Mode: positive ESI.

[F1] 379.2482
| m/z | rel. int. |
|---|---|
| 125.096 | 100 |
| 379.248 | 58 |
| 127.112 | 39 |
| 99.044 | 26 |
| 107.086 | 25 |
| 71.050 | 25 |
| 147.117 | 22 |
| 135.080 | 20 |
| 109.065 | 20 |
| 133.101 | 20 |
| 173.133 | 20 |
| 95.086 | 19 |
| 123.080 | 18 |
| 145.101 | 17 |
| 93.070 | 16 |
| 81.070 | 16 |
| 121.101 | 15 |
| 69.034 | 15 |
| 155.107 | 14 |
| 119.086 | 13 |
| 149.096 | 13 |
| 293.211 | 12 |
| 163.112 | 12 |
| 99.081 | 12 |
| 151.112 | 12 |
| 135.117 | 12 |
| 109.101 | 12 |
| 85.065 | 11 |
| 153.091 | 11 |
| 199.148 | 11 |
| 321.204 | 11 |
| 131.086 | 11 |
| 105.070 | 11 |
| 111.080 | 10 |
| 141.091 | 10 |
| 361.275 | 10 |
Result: The ion is C22H35O5+. Confidence 0.99. Eluted at 3.7 min.
Assigned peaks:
69.034 = C4H5O+
71.050 = C4H7O+
81.070 = C6H9+
85.065 = C5H9O+
93.070 = C7H9+
95.086 = C7H11+
99.044 = C5H7O2+
99.081 = C6H11O+
105.070 = C8H9+
107.086 = C8H11+
109.065 = C7H9O+
109.101 = C8H13+
111.080 = C7H11O+
119.086 = C9H11+
121.101 = C9H13+
123.080 = C8H11O+
125.096 = C8H13O+
127.112 = C8H15O+
131.086 = C10H11+
133.101 = C10H13+
135.080 = C9H11O+
135.117 = C10H15+
141.091 = C8H13O2+
145.101 = C11H13+
147.117 = C11H15+
149.096 = C10H13O+
151.112 = C10H15O+
153.091 = C9H13O2+
155.107 = C9H15O2+
163.112 = C11H15O+
173.133 = C13H17+
199.148 = C15H19+
293.211 = C18H29O3+ loss of C4H6O2
379.248 = C22H35O5+ (precursor)

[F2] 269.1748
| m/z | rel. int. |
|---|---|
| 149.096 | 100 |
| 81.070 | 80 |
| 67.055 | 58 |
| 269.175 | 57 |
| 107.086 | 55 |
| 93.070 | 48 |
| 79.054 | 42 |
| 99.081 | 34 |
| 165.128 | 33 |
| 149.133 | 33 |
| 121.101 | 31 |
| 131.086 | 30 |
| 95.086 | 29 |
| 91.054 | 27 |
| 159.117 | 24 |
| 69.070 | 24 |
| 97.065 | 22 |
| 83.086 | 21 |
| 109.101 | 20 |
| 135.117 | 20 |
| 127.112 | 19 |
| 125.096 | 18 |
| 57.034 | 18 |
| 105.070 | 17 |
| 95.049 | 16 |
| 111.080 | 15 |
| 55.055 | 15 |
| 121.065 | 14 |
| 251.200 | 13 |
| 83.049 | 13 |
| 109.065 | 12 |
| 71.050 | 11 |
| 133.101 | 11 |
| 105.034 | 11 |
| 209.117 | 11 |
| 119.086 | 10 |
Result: The ion is C15H25O4+. Confidence 1.00. Eluted at 3.7 min.
Assigned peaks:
55.055 = C4H7+
57.034 = C3H5O+
67.055 = C5H7+
69.070 = C5H9+
71.050 = C4H7O+
79.054 = C6H7+
81.070 = C6H9+
83.049 = C5H7O+
83.086 = C6H11+
91.054 = C7H7+
93.070 = C7H9+
95.049 = C6H7O+
95.086 = C7H11+
97.065 = C6H9O+
99.081 = C6H11O+
105.034 = C7H5O+
105.070 = C8H9+
107.086 = C8H11+
109.065 = C7H9O+
109.101 = C8H13+
111.080 = C7H11O+
119.086 = C9H11+
121.065 = C8H9O+
121.101 = C9H13+
125.096 = C8H13O+
127.112 = C8H15O+
131.086 = C10H11+
133.101 = C10H13+
135.117 = C10H15+
149.096 = C10H13O+
149.133 = C11H17+
159.117 = C12H15+
165.128 = C11H17O+
209.117 = C12H17O3+ loss of C3H8O
269.175 = C15H25O4+ (precursor)

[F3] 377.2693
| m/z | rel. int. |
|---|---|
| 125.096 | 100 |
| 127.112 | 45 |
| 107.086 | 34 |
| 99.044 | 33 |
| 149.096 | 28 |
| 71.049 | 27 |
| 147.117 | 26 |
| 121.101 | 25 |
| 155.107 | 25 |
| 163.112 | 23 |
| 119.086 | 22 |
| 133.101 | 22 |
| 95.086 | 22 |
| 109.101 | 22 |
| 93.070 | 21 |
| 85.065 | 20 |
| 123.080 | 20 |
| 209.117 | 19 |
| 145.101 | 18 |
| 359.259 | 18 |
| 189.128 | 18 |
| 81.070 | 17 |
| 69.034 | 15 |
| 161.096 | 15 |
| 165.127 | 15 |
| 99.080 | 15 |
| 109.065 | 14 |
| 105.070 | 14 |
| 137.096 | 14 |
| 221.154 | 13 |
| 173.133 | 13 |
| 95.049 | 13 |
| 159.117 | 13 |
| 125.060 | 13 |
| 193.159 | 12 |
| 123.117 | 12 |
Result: Level 4: C23H37O4+. Eluted at 3.7 min.
Assigned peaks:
69.034 = C4H5O+
71.049 = C4H7O+
81.070 = C6H9+
85.065 = C5H9O+
93.070 = C7H9+
95.049 = C6H7O+
95.086 = C7H11+
99.044 = C5H7O2+
99.080 = C6H11O+
105.070 = C8H9+
107.086 = C8H11+
109.065 = C7H9O+
109.101 = C8H13+
119.086 = C9H11+
121.101 = C9H13+
123.080 = C8H11O+
123.117 = C9H15+
125.060 = C7H9O2+
125.096 = C8H13O+
127.112 = C8H15O+
133.101 = C10H13+
137.096 = C9H13O+
145.101 = C11H13+
147.117 = C11H15+
149.096 = C10H13O+
155.107 = C9H15O2+
159.117 = C12H15+
161.096 = C11H13O+
163.112 = C11H15O+
165.127 = C11H17O+
173.133 = C13H17+
189.128 = C13H17O+
193.159 = C13H21O+
209.117 = C12H17O3+
221.154 = C14H21O2+
359.259 = C23H35O3+ loss of H2O

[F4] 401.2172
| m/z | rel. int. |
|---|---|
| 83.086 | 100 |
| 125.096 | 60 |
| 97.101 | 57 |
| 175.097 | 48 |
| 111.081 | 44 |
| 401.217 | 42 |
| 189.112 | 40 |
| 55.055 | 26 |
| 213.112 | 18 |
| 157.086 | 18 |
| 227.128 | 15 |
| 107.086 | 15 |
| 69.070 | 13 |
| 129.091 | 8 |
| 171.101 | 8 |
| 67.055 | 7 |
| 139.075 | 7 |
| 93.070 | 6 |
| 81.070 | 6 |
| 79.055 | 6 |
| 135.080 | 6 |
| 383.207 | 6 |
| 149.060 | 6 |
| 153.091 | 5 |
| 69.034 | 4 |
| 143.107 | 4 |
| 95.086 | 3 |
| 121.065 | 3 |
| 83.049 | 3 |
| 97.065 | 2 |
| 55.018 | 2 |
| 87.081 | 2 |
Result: Ion formula probably C20H33O8+. Confidence 0.70. Eluted at 3.8 min.
Assigned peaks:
55.055 = C4H7+
67.055 = C5H7+
69.034 = C4H5O+
69.070 = C5H9+
79.055 = C6H7+
81.070 = C6H9+
83.086 = C6H11+
93.070 = C7H9+
97.101 = C7H13+
107.086 = C8H11+
111.081 = C7H11O+
125.096 = C8H13O+
129.091 = C7H13O2+
135.080 = C9H11O+
139.075 = C8H11O2+
143.107 = C8H15O2+
149.060 = C9H9O2+
153.091 = C9H13O2+
157.086 = C8H13O3+
171.101 = C9H15O3+
175.097 = C8H15O4+
189.112 = C9H17O4+
213.112 = C11H17O4+
227.128 = C12H19O4+
383.207 = C20H31O7+ loss of H2O
401.217 = C20H33O8+ (precursor)

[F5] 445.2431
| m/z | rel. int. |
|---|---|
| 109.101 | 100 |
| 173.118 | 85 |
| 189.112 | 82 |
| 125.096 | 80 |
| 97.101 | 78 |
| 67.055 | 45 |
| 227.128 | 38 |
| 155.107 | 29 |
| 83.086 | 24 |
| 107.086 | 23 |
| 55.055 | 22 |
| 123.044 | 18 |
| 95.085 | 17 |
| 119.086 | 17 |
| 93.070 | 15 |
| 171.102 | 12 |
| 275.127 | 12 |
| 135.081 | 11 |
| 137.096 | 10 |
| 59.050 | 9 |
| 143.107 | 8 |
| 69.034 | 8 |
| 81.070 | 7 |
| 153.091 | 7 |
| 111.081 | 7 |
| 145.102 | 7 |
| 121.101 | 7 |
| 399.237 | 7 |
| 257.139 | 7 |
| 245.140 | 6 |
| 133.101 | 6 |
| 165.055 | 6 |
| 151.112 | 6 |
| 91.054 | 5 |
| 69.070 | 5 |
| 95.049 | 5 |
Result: C22H37O9+; most likely C22H36O9 as [M+H]+. No structure assigned. Confidence 0.72. Eluted at 3.8 min.
Assigned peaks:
55.055 = C4H7+
59.050 = C3H7O+
67.055 = C5H7+
69.034 = C4H5O+
69.070 = C5H9+
81.070 = C6H9+
83.086 = C6H11+
91.054 = C7H7+
93.070 = C7H9+
95.049 = C6H7O+
95.085 = C7H11+
97.101 = C7H13+
107.086 = C8H11+
109.101 = C8H13+
111.081 = C7H11O+
119.086 = C9H11+
121.101 = C9H13+
123.044 = C7H7O2+
125.096 = C8H13O+
133.101 = C10H13+
135.081 = C9H11O+
137.096 = C9H13O+
143.107 = C8H15O2+
145.102 = C11H13+
151.112 = C10H15O+
153.091 = C9H13O2+
155.107 = C9H15O2+
165.055 = C9H9O3+
171.102 = C9H15O3+
173.118 = C9H17O3+
189.112 = C9H17O4+
227.128 = C12H19O4+
257.139 = C13H21O5+
399.237 = C21H35O7+ loss of CH2O2

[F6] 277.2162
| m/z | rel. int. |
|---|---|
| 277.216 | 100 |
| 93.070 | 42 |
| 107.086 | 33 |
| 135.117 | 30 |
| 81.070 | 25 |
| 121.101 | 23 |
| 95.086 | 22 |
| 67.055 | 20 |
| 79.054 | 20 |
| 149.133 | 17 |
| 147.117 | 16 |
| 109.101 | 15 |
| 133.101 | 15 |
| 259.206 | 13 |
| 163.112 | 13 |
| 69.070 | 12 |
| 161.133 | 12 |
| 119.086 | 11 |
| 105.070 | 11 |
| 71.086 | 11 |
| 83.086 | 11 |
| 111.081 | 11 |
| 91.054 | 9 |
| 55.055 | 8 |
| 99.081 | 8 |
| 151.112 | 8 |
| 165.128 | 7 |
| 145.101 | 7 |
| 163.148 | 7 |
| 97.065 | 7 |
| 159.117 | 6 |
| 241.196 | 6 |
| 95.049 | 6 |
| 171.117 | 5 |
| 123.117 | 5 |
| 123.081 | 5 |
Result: The ion is C18H29O2+. Confidence 1.00. Eluted at 3.8 min.
Assigned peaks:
55.055 = C4H7+
67.055 = C5H7+
69.070 = C5H9+
71.086 = C5H11+
79.054 = C6H7+
81.070 = C6H9+
83.086 = C6H11+
91.054 = C7H7+
93.070 = C7H9+
95.049 = C6H7O+
95.086 = C7H11+
97.065 = C6H9O+
99.081 = C6H11O+
105.070 = C8H9+
107.086 = C8H11+
109.101 = C8H13+
111.081 = C7H11O+
119.086 = C9H11+
121.101 = C9H13+
123.081 = C8H11O+
123.117 = C9H15+
133.101 = C10H13+
135.117 = C10H15+
145.101 = C11H13+
147.117 = C11H15+
149.133 = C11H17+
151.112 = C10H15O+
159.117 = C12H15+
161.133 = C12H17+
163.112 = C11H15O+
163.148 = C12H19+
165.128 = C11H17O+
241.196 = C18H25+ loss of 2 H2O
259.206 = C18H27O+ loss of H2O
277.216 = C18H29O2+ (precursor)

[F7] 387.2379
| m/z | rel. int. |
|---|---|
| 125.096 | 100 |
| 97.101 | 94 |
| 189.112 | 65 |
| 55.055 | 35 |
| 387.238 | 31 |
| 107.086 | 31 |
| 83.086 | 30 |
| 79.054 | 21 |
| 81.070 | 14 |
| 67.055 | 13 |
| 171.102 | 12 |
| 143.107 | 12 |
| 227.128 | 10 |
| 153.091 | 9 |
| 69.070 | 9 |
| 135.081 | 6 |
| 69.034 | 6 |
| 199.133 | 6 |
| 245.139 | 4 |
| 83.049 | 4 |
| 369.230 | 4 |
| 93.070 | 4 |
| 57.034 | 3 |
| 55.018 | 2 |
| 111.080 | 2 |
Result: The ion is C20H35O7+. Confidence 1.00. Eluted at 3.8 min.
Assigned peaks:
55.055 = C4H7+
67.055 = C5H7+
69.034 = C4H5O+
69.070 = C5H9+
79.054 = C6H7+
81.070 = C6H9+
83.049 = C5H7O+
83.086 = C6H11+
97.101 = C7H13+
107.086 = C8H11+
125.096 = C8H13O+
135.081 = C9H11O+
143.107 = C8H15O2+
153.091 = C9H13O2+
171.102 = C9H15O3+
189.112 = C9H17O4+
199.133 = C11H19O3+
227.128 = C12H19O4+
245.139 = C12H21O5+
387.238 = C20H35O7+ (precursor)

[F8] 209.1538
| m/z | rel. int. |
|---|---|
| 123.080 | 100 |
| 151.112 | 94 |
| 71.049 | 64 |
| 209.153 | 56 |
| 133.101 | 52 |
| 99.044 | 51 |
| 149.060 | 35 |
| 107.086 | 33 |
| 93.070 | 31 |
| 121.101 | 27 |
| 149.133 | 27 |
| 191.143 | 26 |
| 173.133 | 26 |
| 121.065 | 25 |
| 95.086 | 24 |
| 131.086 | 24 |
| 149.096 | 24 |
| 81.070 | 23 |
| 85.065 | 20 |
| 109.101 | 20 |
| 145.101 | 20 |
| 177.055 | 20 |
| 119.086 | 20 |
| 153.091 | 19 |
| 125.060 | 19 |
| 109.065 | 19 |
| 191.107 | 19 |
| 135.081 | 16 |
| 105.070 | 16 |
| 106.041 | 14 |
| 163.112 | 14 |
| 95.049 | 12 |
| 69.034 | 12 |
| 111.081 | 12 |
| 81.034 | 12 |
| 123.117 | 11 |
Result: The ion is C13H21O2+. Confidence 1.00. Eluted at 3.8 min.
Assigned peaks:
69.034 = C4H5O+
71.049 = C4H7O+
81.034 = C5H5O+
81.070 = C6H9+
85.065 = C5H9O+
93.070 = C7H9+
95.049 = C6H7O+
95.086 = C7H11+
99.044 = C5H7O2+
105.070 = C8H9+
106.041 = C7H6O+•
107.086 = C8H11+
109.065 = C7H9O+
109.101 = C8H13+
111.081 = C7H11O+ loss of C6H10O
119.086 = C9H11+ loss of C4H10O2
121.065 = C8H9O+ loss of C5H12O
121.101 = C9H13+ loss of C4H8O2
123.080 = C8H11O+ loss of C5H10O
123.117 = C9H15+ loss of C4H6O2
125.060 = C7H9O2+ loss of C6H12
131.086 = C10H11+ loss of C3H10O2
133.101 = C10H13+ loss of C3H8O2
135.081 = C9H11O+ loss of C4H10O
145.101 = C11H13+ loss of C2H8O2
149.096 = C10H13O+ loss of C3H8O
149.133 = C11H17+ loss of C2H4O2
151.112 = C10H15O+ loss of C3H6O
153.091 = C9H13O2+ loss of C4H8
163.112 = C11H15O+ loss of C2H6O
173.133 = C13H17+ loss of 2 H2O
191.143 = C13H19O+ loss of H2O
209.153 = C13H21O2+ (precursor)

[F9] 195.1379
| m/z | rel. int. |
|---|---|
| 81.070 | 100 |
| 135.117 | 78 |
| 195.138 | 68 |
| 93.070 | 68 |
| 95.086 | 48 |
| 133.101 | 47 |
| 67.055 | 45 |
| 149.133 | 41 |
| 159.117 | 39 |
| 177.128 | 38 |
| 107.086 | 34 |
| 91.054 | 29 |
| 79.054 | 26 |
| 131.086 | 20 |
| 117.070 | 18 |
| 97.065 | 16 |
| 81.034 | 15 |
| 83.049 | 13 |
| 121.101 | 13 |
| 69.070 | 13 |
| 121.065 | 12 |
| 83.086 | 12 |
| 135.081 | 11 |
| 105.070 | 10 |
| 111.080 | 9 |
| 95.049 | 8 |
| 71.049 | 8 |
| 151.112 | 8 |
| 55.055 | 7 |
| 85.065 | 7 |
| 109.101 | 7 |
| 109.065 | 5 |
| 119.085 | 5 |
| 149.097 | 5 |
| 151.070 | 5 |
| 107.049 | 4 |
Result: The ion is C12H19O2+. Confidence 1.00. Eluted at 3.9 min.
Assigned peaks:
55.055 = C4H7+
67.055 = C5H7+
69.070 = C5H9+
71.049 = C4H7O+
79.054 = C6H7+
81.034 = C5H5O+
81.070 = C6H9+
83.049 = C5H7O+
83.086 = C6H11+
85.065 = C5H9O+
91.054 = C7H7+
93.070 = C7H9+
95.049 = C6H7O+
95.086 = C7H11+
97.065 = C6H9O+ loss of C6H10O
105.070 = C8H9+ loss of C4H10O2
107.049 = C7H7O+ loss of C5H12O
107.086 = C8H11+ loss of C4H8O2
109.065 = C7H9O+ loss of C5H10O
109.101 = C8H13+ loss of C4H6O2
111.080 = C7H11O+ loss of C5H8O
117.070 = C9H9+ loss of C3H10O2
119.085 = C9H11+ loss of C3H8O2
121.065 = C8H9O+ loss of C4H10O
121.101 = C9H13+ loss of C3H6O2
131.086 = C10H11+ loss of C2H8O2
133.101 = C10H13+ loss of C2H6O2
135.081 = C9H11O+ loss of C3H8O
135.117 = C10H15+ loss of C2H4O2
149.097 = C10H13O+ loss of C2H6O
149.133 = C11H17+ loss of CH2O2
151.112 = C10H15O+ loss of C2H4O
159.117 = C12H15+ loss of 2 H2O
177.128 = C12H17O+ loss of H2O
195.138 = C12H19O2+ (precursor)

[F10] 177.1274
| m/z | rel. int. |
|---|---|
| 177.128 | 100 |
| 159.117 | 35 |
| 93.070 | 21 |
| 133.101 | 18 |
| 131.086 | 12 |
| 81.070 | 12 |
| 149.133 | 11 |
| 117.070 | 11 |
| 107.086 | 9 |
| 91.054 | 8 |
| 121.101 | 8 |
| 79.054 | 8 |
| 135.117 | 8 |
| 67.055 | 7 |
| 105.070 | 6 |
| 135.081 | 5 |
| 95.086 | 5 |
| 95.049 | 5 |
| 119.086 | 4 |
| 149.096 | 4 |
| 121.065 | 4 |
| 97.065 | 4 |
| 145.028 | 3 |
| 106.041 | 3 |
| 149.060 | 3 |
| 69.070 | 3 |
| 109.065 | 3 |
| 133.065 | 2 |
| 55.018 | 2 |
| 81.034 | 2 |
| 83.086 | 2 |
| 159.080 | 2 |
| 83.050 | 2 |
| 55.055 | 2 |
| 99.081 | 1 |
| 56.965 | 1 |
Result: The ion is C12H17O+. Confidence 1.00. Eluted at 3.9 min.
Assigned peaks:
55.018 = C3H3O+
55.055 = C4H7+
67.055 = C5H7+
69.070 = C5H9+
79.054 = C6H7+ loss of C6H10O
81.034 = C5H5O+ loss of C7H12
81.070 = C6H9+ loss of C6H8O
83.050 = C5H7O+ loss of C7H10
83.086 = C6H11+ loss of C6H6O
91.054 = C7H7+ loss of C5H10O
93.070 = C7H9+ loss of C5H8O
95.049 = C6H7O+ loss of C6H10
95.086 = C7H11+ loss of C5H6O
97.065 = C6H9O+ loss of C6H8
99.081 = C6H11O+ loss of C6H6
105.070 = C8H9+ loss of C4H8O
107.086 = C8H11+ loss of C4H6O
109.065 = C7H9O+ loss of C5H8
117.070 = C9H9+ loss of C3H8O
119.086 = C9H11+ loss of C3H6O
121.065 = C8H9O+ loss of C4H8
121.101 = C9H13+ loss of C3H4O
131.086 = C10H11+ loss of C2H6O
133.065 = C9H9O+ loss of C3H8
133.101 = C10H13+ loss of C2H4O
135.081 = C9H11O+ loss of C3H6
135.117 = C10H15+ loss of C2H2O
149.096 = C10H13O+ loss of C2H4
149.133 = C11H17+ loss of CO
159.117 = C12H15+ loss of H2O
177.128 = C12H17O+ (precursor)

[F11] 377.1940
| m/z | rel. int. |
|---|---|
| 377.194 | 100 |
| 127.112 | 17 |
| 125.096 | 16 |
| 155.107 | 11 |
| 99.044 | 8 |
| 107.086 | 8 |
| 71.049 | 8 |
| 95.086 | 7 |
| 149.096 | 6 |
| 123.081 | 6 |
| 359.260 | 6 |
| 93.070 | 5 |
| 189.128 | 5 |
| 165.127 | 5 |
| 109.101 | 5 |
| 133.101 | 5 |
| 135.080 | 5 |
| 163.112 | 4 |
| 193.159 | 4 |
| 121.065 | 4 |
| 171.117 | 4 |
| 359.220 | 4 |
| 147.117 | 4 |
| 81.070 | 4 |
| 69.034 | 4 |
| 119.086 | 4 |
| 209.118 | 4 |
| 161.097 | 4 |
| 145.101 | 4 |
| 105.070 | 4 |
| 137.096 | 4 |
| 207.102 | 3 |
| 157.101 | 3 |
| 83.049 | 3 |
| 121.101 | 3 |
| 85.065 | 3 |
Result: The ion is C19H30NaO6+. This ion alone may not settle the call. Confidence 0.91. Eluted at 3.9 min.
Assigned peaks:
69.034 = C4H5O+
71.049 = C4H7O+
81.070 = C6H9+
83.049 = C5H7O+
85.065 = C5H9O+
93.070 = C7H9+
95.086 = C7H11+
99.044 = C5H7O2+
105.070 = C8H9+
107.086 = C8H11+
109.101 = C8H13+
119.086 = C9H11+
121.065 = C8H9O+
121.101 = C9H13+
123.081 = C8H11O+
125.096 = C8H13O+
127.112 = C8H15O+
133.101 = C10H13+
135.080 = C9H11O+
137.096 = C9H13O+
145.101 = C11H13+
147.117 = C11H15+
149.096 = C10H13O+
155.107 = C9H15O2+
157.101 = C12H13+
161.097 = C11H13O+
163.112 = C11H15O+
165.127 = C11H17O+
171.117 = C13H15+
189.128 = C13H17O+
193.159 = C13H21O+
207.102 = C12H15O3+
209.118 = C12H17O3+
377.194 = C19H30NaO6+ (precursor)

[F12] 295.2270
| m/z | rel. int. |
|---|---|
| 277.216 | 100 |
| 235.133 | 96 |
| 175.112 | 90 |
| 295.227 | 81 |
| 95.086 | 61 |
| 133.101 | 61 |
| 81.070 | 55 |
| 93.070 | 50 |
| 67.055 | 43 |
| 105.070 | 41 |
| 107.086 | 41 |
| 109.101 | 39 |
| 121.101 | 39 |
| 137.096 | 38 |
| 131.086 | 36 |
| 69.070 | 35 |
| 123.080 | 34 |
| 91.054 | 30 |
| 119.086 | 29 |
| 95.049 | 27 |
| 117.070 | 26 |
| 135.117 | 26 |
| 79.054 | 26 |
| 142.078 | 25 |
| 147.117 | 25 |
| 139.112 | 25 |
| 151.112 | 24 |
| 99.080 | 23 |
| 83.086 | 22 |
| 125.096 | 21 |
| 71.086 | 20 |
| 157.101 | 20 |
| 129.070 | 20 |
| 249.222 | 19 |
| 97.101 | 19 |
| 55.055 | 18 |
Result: The ion is C18H31O3+. Possibly formed in the source. Confidence 1.00. Eluted at 3.9 min.
Assigned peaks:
55.055 = C4H7+
67.055 = C5H7+
69.070 = C5H9+
71.086 = C5H11+
79.054 = C6H7+
81.070 = C6H9+
83.086 = C6H11+
91.054 = C7H7+
93.070 = C7H9+
95.049 = C6H7O+
95.086 = C7H11+
97.101 = C7H13+
99.080 = C6H11O+
105.070 = C8H9+
107.086 = C8H11+
109.101 = C8H13+
117.070 = C9H9+
119.086 = C9H11+
121.101 = C9H13+
123.080 = C8H11O+
125.096 = C8H13O+
129.070 = C10H9+
131.086 = C10H11+
133.101 = C10H13+
135.117 = C10H15+
137.096 = C9H13O+
139.112 = C9H15O+
142.078 = C11H10+•
147.117 = C11H15+
151.112 = C10H15O+
157.101 = C12H13+
249.222 = C17H29O+ loss of CH2O2
277.216 = C18H29O2+ loss of H2O
295.227 = C18H31O3+ (precursor)

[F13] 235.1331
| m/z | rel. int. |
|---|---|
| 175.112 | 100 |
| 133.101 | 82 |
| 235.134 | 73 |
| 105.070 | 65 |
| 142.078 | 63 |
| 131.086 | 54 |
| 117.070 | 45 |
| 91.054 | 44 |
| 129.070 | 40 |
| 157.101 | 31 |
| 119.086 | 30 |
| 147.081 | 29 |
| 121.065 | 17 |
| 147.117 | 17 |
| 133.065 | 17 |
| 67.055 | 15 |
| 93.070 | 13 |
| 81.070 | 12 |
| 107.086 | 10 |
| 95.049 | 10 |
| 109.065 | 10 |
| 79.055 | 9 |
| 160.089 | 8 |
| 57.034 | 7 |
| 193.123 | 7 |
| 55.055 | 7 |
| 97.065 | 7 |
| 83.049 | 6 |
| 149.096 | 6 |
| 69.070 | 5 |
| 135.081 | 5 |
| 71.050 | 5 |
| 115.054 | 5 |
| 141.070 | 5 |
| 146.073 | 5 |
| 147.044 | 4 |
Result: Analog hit: Aerugidiol | CC1=CC(=O)C(=C(C)C)CC2C(C)(O)CCC12O | [M+H-H2O]+ | delta +1.9793 | +O -CH2. Ion formula C14H19O3+. The formula is firmer than the structure. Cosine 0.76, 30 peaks. May be an in-source fragment of F12. Eluted at 3.9 min.
Assigned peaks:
79.055 = C6H7+
81.070 = C6H9+
83.049 = C5H7O+
91.054 = C7H7+
93.070 = C7H9+
95.049 = C6H7O+
97.065 = C6H9O+
105.070 = C8H9+
115.054 = C9H7+
117.070 = C9H9+
119.086 = C9H11+
121.065 = C8H9O+
129.070 = C10H9+
131.086 = C10H11+
133.065 = C9H9O+
133.101 = C10H13+
135.081 = C9H11O+
141.070 = C11H9+ loss of C3H10O3
142.078 = C11H10+•
147.044 = C9H7O2+ loss of C5H12O
147.081 = C10H11O+ loss of C4H8O2
147.117 = C11H15+ loss of C3H4O3
149.096 = C10H13O+ loss of C4H6O2
157.101 = C12H13+ loss of C2H6O3
175.112 = C12H15O+ loss of C2H4O2
193.123 = C12H17O2+ loss of C2H2O
235.134 = C14H19O3+ (precursor)

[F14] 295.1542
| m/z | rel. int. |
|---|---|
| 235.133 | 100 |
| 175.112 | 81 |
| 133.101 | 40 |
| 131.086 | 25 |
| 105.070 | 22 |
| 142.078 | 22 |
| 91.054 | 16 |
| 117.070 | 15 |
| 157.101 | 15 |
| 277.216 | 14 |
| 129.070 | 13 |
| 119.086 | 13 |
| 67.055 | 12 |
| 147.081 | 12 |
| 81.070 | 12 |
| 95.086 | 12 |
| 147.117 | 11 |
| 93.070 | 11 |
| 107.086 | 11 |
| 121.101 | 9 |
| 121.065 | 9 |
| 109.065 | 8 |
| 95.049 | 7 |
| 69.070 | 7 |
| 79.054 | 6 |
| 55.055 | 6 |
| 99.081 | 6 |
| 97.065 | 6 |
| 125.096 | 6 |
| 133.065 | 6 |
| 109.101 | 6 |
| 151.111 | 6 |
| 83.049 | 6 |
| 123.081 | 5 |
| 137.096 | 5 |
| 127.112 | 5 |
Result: C16H23O5+; most likely C16H22O5 as [M+H]+. No structure assigned. Confidence 0.95. Eluted at 3.9 min.
Assigned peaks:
55.055 = C4H7+
67.055 = C5H7+
69.070 = C5H9+
79.054 = C6H7+
81.070 = C6H9+
83.049 = C5H7O+
91.054 = C7H7+
93.070 = C7H9+
95.049 = C6H7O+
95.086 = C7H11+
97.065 = C6H9O+
99.081 = C6H11O+
105.070 = C8H9+
107.086 = C8H11+
109.065 = C7H9O+
109.101 = C8H13+
117.070 = C9H9+
119.086 = C9H11+
121.065 = C8H9O+
121.101 = C9H13+
123.081 = C8H11O+
125.096 = C8H13O+
127.112 = C8H15O+
129.070 = C10H9+
131.086 = C10H11+
133.065 = C9H9O+
133.101 = C10H13+
137.096 = C9H13O+
142.078 = C11H10+•
147.081 = C10H11O+
147.117 = C11H15+
151.111 = C10H15O+
157.101 = C12H13+
175.112 = C12H15O+
235.133 = C14H19O3+ loss of C2H4O2

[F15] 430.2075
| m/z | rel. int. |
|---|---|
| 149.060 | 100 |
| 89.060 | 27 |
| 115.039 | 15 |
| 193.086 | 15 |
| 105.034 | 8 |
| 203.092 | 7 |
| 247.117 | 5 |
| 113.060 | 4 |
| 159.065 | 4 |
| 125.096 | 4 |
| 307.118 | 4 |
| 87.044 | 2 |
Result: C20H32NO9+; most likely C20H28O9 as [M+NH4]+. No structure assigned. Confidence 0.95. Eluted at 3.9 min.
Assigned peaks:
89.060 = C4H9O2+
105.034 = C7H5O+
113.060 = C6H9O2+
115.039 = C5H7O3+
149.060 = C9H9O2+
193.086 = C11H13O3+
203.092 = C9H15O5+
247.117 = C11H19O6+
Chance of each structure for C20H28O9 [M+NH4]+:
O=C(CCCC(=O)OCCOCCOC(=O)c1ccccc1)OCCOCCO (in silico), p=0.11
other, p=0.89

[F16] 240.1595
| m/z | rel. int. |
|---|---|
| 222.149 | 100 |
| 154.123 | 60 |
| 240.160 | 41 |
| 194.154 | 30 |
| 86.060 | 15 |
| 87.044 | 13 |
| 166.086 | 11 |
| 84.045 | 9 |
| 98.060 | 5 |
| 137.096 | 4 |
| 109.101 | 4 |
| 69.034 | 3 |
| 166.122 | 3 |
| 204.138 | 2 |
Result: C13H22NO3+; most likely C13H21NO3 as [M+H]+. No structure assigned. Confidence 0.79. Eluted at 3.9 min.
Assigned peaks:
84.045 = C4H6NO+
86.060 = C4H8NO+
87.044 = C4H7O2+
98.060 = C5H8NO+
137.096 = C9H13O+
154.123 = C9H16NO+ loss of C4H6O2
166.086 = C9H12NO2+ loss of C4H10O
194.154 = C12H20NO+ loss of CH2O2
222.149 = C13H20NO2+ loss of H2O
240.160 = C13H22NO3+ (precursor)

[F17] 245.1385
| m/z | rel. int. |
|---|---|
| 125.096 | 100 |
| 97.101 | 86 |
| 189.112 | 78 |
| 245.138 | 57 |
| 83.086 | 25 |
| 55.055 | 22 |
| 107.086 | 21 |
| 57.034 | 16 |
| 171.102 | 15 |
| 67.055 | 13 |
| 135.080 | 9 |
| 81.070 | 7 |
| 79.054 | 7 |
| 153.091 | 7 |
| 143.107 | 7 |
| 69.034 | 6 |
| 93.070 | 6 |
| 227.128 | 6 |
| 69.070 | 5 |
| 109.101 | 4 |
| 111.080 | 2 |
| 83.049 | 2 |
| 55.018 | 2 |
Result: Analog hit: Diethyl 2-methyl-3-oxosuccinate | CCOC(=O)C(=O)C(C)C(=O)OCC | [M+H]+ | delta +42.0470 | +C3H6. Likely C12H20O5, observed as [M+H]+. The formula is firmer than the structure. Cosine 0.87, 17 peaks. Eluted at 3.9 min.
Assigned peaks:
55.055 = C4H7+
57.034 = C3H5O+
67.055 = C5H7+
69.034 = C4H5O+
69.070 = C5H9+
79.054 = C6H7+
81.070 = C6H9+
83.086 = C6H11+
93.070 = C7H9+
97.101 = C7H13+
107.086 = C8H11+
109.101 = C8H13+
111.080 = C7H11O+
125.096 = C8H13O+
135.080 = C9H11O+
153.091 = C9H13O2+ loss of C3H8O3
171.102 = C9H15O3+ loss of C3H6O2
189.112 = C9H17O4+ loss of C3H4O
245.138 = C12H21O5+ (precursor)

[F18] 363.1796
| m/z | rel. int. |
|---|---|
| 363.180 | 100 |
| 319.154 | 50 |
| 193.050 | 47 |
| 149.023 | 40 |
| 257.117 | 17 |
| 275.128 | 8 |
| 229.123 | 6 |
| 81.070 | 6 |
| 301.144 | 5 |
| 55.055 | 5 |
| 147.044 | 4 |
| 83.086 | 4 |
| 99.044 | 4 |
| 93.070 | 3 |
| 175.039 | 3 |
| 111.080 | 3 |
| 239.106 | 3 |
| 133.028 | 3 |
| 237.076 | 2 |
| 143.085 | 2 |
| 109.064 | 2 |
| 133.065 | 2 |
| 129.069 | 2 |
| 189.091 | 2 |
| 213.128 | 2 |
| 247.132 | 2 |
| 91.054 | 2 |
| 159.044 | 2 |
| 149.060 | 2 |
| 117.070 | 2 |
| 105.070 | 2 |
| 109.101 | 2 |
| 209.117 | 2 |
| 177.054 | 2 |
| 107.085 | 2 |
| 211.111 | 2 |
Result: The ion is C20H27O6+. Confidence 0.99. Eluted at 3.9 min.
Assigned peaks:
55.055 = C4H7+
81.070 = C6H9+
83.086 = C6H11+
93.070 = C7H9+
99.044 = C5H7O2+
109.064 = C7H9O+
111.080 = C7H11O+
129.069 = C10H9+
133.028 = C8H5O2+
133.065 = C9H9O+
143.085 = C11H11+
147.044 = C9H7O2+
149.023 = C8H5O3+
175.039 = C10H7O3+
189.091 = C12H13O2+
193.050 = C10H9O4+
213.128 = C15H17O+
229.123 = C15H17O2+
237.076 = C12H13O5+
257.117 = C16H17O3+
275.128 = C16H19O4+ loss of C4H8O2
301.144 = C18H21O4+ loss of C2H6O2
319.154 = C18H23O5+ loss of C2H4O
363.180 = C20H27O6+ (precursor)

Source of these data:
Organism or sample type: Homo sapiens
Instrument: Q Exactive
Preparation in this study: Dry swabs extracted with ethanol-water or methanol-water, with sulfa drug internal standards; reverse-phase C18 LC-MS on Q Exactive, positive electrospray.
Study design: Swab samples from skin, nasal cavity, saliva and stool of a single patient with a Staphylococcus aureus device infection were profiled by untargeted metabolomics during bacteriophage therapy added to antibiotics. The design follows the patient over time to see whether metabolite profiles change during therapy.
Sample: clinical group: Staphylococcus aureus device infection; method: C18 reverse phase, positive ESI, Q Exactive; extract: ethanol-water (1:1); material: skin swab; time: day 25; treatment: bacteriophage therapy with antibiotics
Title: Bacteriophage
